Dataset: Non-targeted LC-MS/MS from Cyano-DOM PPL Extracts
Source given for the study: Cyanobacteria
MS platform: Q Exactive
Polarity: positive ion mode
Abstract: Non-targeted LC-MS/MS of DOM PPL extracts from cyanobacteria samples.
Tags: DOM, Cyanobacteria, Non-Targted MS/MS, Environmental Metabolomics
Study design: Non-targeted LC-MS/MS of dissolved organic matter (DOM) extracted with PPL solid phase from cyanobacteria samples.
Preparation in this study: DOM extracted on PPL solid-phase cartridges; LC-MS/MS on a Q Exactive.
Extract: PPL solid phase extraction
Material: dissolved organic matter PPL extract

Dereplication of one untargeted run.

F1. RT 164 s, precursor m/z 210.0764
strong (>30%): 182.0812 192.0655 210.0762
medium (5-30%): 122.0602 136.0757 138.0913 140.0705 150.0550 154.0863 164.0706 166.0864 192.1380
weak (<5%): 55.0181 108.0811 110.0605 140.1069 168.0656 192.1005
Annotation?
Main product ions: 192.0655 C10H10NO3+, 182.0812 C9H12NO3+, 164.0706 C9H10NO2+. The ion is C10H12NO4+. Confidence 0.99.

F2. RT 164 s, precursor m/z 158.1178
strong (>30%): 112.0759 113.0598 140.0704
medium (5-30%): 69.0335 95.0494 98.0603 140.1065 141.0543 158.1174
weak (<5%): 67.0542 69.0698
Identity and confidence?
Fragments: 113.0598 C6H9O2+, 112.0759 C6H10NO+. Likely formula C8H15NO2 ([M+H]+, ion C8H16NO2+). Likely class: Pyrrolidines. Confidence 0.97.

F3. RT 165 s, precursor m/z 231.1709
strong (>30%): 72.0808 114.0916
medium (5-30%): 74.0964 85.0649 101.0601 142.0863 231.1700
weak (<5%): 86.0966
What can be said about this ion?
Main product ions: 142.0863 C7H12NO2+, 114.0916 C6H12NO+, 101.0601 C5H9O2+, 85.0649 C5H9O+, 74.0964 C4H12N+, 72.0808 C4H10N+. Likely formula C11H22N2O3 ([M+H]+, ion C11H23N2O3+). Likely class: Carboxylic acids and derivatives. Confidence 0.98.

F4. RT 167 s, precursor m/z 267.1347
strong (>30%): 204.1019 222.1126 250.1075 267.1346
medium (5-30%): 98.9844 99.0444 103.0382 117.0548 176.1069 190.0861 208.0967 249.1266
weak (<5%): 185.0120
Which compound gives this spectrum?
Fragments: 250.1075 C13H16NO4+, 222.1126 C12H16NO3+, 208.0967 C11H14NO3+, 204.1019 C12H14NO2+, 190.0861 C11H12NO2+, 103.0382 C4H7O3+. The ion is C13H19N2O4+. Confidence 0.93.

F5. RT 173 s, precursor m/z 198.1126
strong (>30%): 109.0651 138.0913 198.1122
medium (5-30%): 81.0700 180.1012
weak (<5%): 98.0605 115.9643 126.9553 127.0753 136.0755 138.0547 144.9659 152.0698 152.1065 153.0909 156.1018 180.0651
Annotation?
Assigned ions: 138.0913 C8H12NO+, 109.0651 C7H9O+. The ion is C10H16NO3+. Possibly formed in the source. Confidence 0.99.

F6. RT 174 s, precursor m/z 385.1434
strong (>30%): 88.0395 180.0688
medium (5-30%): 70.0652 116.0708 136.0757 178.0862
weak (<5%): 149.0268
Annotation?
Fragment formulas: 180.0688 C6H14NO3S+, 88.0395 C3H6NO2+. Likely formula C17H24N2O6S ([M+H]+, ion C17H25N2O6S+). Likely class: Carboxylic acids and derivatives. Confidence 0.97.
Ranked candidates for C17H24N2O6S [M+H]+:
- CC(=O)NC(Cc1ccc(O)cc1)C(=O)N(C)C(CC[S+](C)[O-])C(=O)O (in silico) (10%)
- none of these (90%)

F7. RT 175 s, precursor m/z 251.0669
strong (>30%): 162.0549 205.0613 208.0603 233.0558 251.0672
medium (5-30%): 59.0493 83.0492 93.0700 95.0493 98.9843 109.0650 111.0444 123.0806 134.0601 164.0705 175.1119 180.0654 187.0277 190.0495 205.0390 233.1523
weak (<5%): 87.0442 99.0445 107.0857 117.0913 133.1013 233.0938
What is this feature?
Assigned ions: 233.0558 C11H9N2O4+, 208.0603 C10H10NO4+, 205.0613 C10H9N2O3+, 162.0549 C9H8NO2+. Likely formula C11H10N2O5 ([M+H]+, ion C11H11N2O5+). Confidence 0.93.

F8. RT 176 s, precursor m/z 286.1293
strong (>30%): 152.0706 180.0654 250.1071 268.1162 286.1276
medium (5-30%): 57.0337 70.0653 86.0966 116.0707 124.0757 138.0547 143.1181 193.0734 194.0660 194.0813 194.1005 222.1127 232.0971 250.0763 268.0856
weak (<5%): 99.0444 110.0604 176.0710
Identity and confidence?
Main product ions: 250.1071 C13H16NO4+, 180.0654 C9H10NO3+. Likely formula C13H19NO6 ([M+H]+, ion C13H20NO6+). Confidence 0.96.

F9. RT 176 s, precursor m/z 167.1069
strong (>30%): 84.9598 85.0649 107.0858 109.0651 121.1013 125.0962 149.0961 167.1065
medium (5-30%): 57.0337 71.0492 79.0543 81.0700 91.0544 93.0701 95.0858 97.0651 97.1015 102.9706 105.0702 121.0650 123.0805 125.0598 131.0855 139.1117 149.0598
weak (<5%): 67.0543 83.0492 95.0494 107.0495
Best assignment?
Main product ions: 109.0651 C7H9O+, 107.0858 C8H11+. The ion is C10H15O2+. Confidence 1.00.

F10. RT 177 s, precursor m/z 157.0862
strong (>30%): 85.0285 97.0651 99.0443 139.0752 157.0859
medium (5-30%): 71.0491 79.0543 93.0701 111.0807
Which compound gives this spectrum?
Fragments: 139.0752 C8H11O2+, 99.0443 C5H7O2+, 97.0651 C6H9O+. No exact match. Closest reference: Monomethyl glutaric acid, COC(=O)CCCC(=O)O ([M+H-H2O]+ 129.0546), shifted by +28.0313 (+C2H4). That gives C8H13O3+. Treat the relationship as a lead only.

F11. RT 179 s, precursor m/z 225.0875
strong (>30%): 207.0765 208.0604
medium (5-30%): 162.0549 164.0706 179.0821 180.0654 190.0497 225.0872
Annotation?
Assigned ions: 208.0604 C10H10NO4+, 207.0765 C10H11N2O3+. The ion is C10H13N2O4+. Confidence 1.00.

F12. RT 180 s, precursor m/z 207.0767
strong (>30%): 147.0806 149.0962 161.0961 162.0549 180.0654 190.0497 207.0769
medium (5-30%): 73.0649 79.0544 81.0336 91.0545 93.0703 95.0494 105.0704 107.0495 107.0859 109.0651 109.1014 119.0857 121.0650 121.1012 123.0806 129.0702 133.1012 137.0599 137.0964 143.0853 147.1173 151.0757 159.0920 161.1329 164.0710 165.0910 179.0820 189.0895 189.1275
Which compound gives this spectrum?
Fragment formulas: 190.0497 C10H8NO3+, 180.0654 C9H10NO3+, 179.0820 C9H11N2O2+, 162.0549 C9H8NO2+. The ion is C10H11N2O3+. Confidence 0.99.
